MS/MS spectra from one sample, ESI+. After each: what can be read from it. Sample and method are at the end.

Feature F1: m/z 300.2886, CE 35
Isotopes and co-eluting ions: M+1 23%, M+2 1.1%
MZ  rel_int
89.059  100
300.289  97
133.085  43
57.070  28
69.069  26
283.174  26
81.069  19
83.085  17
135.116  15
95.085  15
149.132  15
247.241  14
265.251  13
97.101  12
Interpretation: Composition C18H38NO2+; not identified further. Estimated probability 1.00. RT 160 s.

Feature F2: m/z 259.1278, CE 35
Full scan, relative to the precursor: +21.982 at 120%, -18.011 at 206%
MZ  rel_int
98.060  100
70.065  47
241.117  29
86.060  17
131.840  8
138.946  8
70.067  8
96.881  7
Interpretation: C11H19N2O5+; most likely C11H18N2O5 as [M+H]+. No structure assigned. Class: Carboxylic acids and derivatives. Estimated probability 0.84. RT 160 s.

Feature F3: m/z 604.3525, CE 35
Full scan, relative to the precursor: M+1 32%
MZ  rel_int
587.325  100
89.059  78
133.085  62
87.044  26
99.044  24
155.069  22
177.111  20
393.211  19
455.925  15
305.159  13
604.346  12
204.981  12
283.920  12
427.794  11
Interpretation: C26H54NO14+; most likely C26H50O14 as [M+NH4]+. No structure assigned. Estimated probability 0.90. RT 162 s.

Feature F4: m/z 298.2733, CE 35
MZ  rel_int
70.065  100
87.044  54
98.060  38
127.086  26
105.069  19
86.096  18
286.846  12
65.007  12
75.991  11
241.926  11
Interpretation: Composition C18H36NO2+; not identified further. Estimated probability 0.99. RT 163 s.
Chance of each structure for C18H35NO2 [M+H]+: 0.11 CCCCCCCCCCCCCN1CCCC1C(=O)O; 0.04 CCCCCCCCCCCCCOC(=O)C1CCCN1 (in silico); 0.85 not listed

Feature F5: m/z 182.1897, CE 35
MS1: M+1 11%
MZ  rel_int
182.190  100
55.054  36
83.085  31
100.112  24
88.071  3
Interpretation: Composition C12H24N+; not identified further. Estimated probability 1.00. RT 164 s.

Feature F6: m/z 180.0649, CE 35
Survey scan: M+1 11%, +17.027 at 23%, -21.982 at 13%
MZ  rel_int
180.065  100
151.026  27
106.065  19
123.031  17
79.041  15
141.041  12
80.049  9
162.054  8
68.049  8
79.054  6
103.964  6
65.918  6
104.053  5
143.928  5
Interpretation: Composition C9H10NO3+; not identified further. Estimated probability 0.99. RT 165 s.

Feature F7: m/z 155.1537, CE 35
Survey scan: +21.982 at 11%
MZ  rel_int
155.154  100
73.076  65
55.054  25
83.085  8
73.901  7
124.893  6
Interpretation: Composition C9H19N2+; not identified further. Estimated probability 0.99. RT 165 s.

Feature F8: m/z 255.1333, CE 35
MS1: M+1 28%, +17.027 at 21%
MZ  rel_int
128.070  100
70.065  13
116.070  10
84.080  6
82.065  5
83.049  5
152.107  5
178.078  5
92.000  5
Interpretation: Composition C12H19N2O4+; not identified further. Estimated probability 0.99. RT 166 s.

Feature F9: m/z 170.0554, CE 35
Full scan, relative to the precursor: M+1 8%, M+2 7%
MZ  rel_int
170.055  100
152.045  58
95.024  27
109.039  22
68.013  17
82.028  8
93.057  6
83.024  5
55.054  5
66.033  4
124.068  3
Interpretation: C6H8N3O3+; most likely C6H7N3O3 as [M+H]+. No structure assigned. Class: Diazines. Estimated probability 0.98. RT 168 s.

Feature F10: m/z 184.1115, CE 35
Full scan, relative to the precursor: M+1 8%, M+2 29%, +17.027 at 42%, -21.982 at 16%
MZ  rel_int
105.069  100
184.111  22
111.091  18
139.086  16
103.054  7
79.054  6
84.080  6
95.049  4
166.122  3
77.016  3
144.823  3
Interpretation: C13H14N+; most likely C13H14N as [M]+. No structure assigned. Estimated probability 0.94. RT 168 s.
Chance of each structure for C13H14N [M]+: 0.09 1-[(3-methylphenyl)methyl]pyridin-1-ium, Cc1cccc(C[n+]2ccccc2)c1; 0.03 1-(2-phenylethyl)pyridin-1-ium, c1ccc(CC[n+]2ccccc2)cc1; 0.88 not listed

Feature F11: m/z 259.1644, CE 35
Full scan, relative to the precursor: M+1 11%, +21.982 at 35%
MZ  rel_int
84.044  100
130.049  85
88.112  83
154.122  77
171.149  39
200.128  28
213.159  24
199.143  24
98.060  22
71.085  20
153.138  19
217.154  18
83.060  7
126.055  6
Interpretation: C12H23N2O4+; most likely C12H22N2O4 as [M+H]+. No structure assigned. Class: Carboxylic acids and derivatives. Estimated probability 0.99. RT 168 s.
Chance of each structure for C12H22N2O4 [M+H]+: 0.09 CCCCCNC(=O)CCC(NC(C)=O)C(=O)O (in silico); 0.04 CC(=O)NC(CCC(=O)NCCC(C)C)C(=O)O (in silico); 0.87 not listed

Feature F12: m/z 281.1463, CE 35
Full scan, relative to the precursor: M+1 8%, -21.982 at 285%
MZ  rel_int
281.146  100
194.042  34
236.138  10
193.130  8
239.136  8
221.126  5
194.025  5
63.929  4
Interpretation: C12H22N2NaO4+; most likely C12H22N2O4 as [M+Na]+. No structure assigned. Class: Carboxylic acids and derivatives. Estimated probability 0.99. RT 169 s.

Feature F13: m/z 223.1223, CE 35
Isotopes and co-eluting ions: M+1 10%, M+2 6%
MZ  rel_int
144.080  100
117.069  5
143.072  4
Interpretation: C15H15N2+; most likely C15H15N2 as [M]+. No structure assigned. Class: Indoles and derivatives. Estimated probability 0.92. RT 170 s.
Chance of each structure for C15H15N2 [M]+: 0.48 3-(2-pyridin-1-ium-1-ylethyl)-1H-indole, c1cc[n+](CCc2c[nH]c3ccccc23)cc1; 0.52 not listed

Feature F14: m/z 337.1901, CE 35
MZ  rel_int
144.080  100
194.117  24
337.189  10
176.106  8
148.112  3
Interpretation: Composition C21H25N2O2+; not identified further. Estimated probability 0.97. RT 171 s.

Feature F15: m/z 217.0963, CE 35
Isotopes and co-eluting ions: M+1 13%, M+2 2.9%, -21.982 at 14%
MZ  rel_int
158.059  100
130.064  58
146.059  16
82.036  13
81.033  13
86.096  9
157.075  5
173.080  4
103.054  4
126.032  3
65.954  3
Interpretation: Composition C12H13N2O2+; not identified further. Estimated probability 1.00. RT 171 s.
Chance of each structure: 0.09 N-[2-(2-oxoindol-3-yl)ethyl]acetamide, CC(=O)NCCC1=c2ccccc2=NC1=O as [M+H]+; 0.06 N-acetyl-2-(1H-indol-3-yl)acetamide, CC(=O)NC(=O)Cc1c[nH]c2ccccc12 as [M+H]+; 0.06 CC(=O)N(C=O)Cc1c[nH]c2ccccc12 as [M+H]+ (in silico); 0.05 N-(1H-indol-3-ylmethyl)-2-oxopropanamide, CC(=O)C(=O)NCc1c[nH]c2ccccc12 as [M+H]+; 0.04 Bacilsubteramide A, CC(=O)NCCC1(O)C(=O)Nc2ccccc21 as [M+H-H2O]+; 0.70 not listed

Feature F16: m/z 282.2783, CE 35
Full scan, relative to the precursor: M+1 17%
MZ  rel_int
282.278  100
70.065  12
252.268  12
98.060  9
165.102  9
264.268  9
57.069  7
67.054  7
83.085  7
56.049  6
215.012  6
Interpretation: Composition C18H36NO+; not identified further. Estimated probability 1.00. RT 176 s.

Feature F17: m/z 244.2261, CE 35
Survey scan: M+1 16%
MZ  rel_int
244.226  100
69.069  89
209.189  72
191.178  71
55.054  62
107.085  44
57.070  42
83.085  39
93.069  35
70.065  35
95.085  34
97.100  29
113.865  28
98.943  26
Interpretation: Composition C14H30NO2+; not identified further. Estimated probability 1.00. RT 179 s.

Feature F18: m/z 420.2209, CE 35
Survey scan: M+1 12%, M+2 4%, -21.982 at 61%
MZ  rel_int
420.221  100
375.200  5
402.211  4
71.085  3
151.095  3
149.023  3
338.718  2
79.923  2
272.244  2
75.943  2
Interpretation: Formula only (level 4): ion C19H34NO9+; adduct uncertain. RT 182 s.

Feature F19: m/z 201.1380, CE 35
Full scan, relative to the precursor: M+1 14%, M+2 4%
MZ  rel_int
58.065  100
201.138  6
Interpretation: Composition C13H17N2+; not identified further. Estimated probability 0.99. RT 183 s.
Chance of each structure for C13H17N2 [M]+: 0.13 2,2-dimethyl-1,3,4,5-tetrahydropyrido[4,3-b]indol-2-ium, C[N+]1(C)CCc2[nH]c3ccccc3c2C1; 0.87 not listed

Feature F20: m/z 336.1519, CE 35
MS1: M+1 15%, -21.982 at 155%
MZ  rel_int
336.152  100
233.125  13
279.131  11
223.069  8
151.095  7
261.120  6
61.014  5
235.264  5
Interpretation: C14H23N3NaO5+; most likely C14H23N3O5 as [M+Na]+. No structure assigned. This ion alone may not settle the call. Estimated probability 0.92. RT 191 s.

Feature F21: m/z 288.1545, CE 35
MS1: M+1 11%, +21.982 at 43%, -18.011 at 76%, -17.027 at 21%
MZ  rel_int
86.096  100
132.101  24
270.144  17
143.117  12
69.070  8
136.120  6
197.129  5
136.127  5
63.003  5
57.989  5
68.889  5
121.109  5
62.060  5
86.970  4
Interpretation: C12H22N3O5+; most likely C12H21N3O5 as [M+H]+. No structure assigned. Class: Carboxylic acids and derivatives. Estimated probability 0.96. RT 193 s.

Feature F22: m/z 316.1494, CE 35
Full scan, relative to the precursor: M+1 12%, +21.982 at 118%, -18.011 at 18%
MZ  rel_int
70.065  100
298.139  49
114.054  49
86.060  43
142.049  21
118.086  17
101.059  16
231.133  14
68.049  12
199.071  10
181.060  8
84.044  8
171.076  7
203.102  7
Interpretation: C13H22N3O6+; most likely C13H21N3O6 as [M+H]+. No structure assigned. Class: Carboxylic acids and derivatives. Estimated probability 0.96. RT 196 s.

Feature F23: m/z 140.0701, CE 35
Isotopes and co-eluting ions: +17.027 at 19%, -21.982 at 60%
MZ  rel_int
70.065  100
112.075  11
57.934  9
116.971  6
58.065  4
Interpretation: Composition C7H10NO2+; not identified further. Possibly formed in the source. Estimated probability 1.00. RT 197 s.

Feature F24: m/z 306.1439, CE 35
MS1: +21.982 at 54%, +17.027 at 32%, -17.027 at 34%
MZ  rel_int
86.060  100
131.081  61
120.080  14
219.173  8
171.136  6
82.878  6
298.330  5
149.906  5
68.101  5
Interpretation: C15H20N3O4+; most likely C15H19N3O4 as [M+H]+. No structure assigned. Estimated probability 0.98. RT 200 s.
Chance of each structure for C15H19N3O4 [M+H]+: 0.12 NC(=O)C1CC(O)CN1C(=O)C(Cc1ccccc1)NC=O (in silico); 0.88 not listed

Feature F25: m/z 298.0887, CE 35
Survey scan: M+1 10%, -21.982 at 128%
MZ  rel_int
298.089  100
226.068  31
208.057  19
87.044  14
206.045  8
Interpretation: Composition C11H17NNaO7+; not identified further. Estimated probability 0.98. RT 201 s.
Chance of each structure for C11H17NO7 [M+Na]+: 0.11 CC(O)=NC1C2OCC(O2)C(O)C1OC(C)C(=O)O; 0.89 not listed

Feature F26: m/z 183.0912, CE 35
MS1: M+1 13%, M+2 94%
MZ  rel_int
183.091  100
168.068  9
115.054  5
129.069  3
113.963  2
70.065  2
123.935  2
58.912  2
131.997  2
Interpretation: C12H11N2+; most likely C12H10N2 as [M+H]+. No structure assigned. Estimated probability 0.97. RT 203 s.
Chance of each structure for C12H10N2 [M+H]+: 0.30 Harman, Cc1nccc2c1[nH]c1ccccc12; 0.70 not listed

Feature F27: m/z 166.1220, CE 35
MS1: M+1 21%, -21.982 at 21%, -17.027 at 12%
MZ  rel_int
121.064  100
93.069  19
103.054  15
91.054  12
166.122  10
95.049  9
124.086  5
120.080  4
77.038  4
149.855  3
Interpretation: Composition C10H16NO+; not identified further. Estimated probability 1.00. RT 213 s.

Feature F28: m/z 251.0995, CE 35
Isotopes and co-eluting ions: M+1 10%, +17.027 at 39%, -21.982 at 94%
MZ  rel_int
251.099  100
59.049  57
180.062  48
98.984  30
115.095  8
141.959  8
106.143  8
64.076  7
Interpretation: C10H16N2NaO4+; most likely C10H16N2O4 as [M+Na]+. No structure assigned. This ion alone may not settle the call. Estimated probability 0.93. RT 217 s.

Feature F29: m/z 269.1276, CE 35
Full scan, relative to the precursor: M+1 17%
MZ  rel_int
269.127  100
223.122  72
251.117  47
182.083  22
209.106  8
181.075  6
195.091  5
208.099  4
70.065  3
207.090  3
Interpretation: C16H17N2O2+; most likely C16H16N2O2 as [M+H]+. No structure assigned. Estimated probability 0.99. RT 220 s.
Chance of each structure for C16H16N2O2 [M+H]+: 0.12 O=C(O)CCCCc1nccc2c1[nH]c1ccccc12 (in silico); 0.06 CC(CC(=O)O)Cc1nccc2c1[nH]c1ccccc12 (in silico); 0.82 not listed

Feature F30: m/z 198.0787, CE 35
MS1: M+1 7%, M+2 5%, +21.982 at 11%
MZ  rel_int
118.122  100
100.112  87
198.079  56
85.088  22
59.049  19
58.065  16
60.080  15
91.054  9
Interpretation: Best ion formula, uncertain: C6H16NO4S+. Class: Organic sulfuric acids and derivatives. Estimated probability 0.83. RT 231 s.

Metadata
Source: Homo sapiens
Mass spectrometer: Obitrap ID-X Tribrid
Clinical group: deceased body donor
Decomposition stage: Skeletonised
Method: HILIC, positive ESI, metabolomics
Material: tibial bone
Time: 790 days post-mortem
Project: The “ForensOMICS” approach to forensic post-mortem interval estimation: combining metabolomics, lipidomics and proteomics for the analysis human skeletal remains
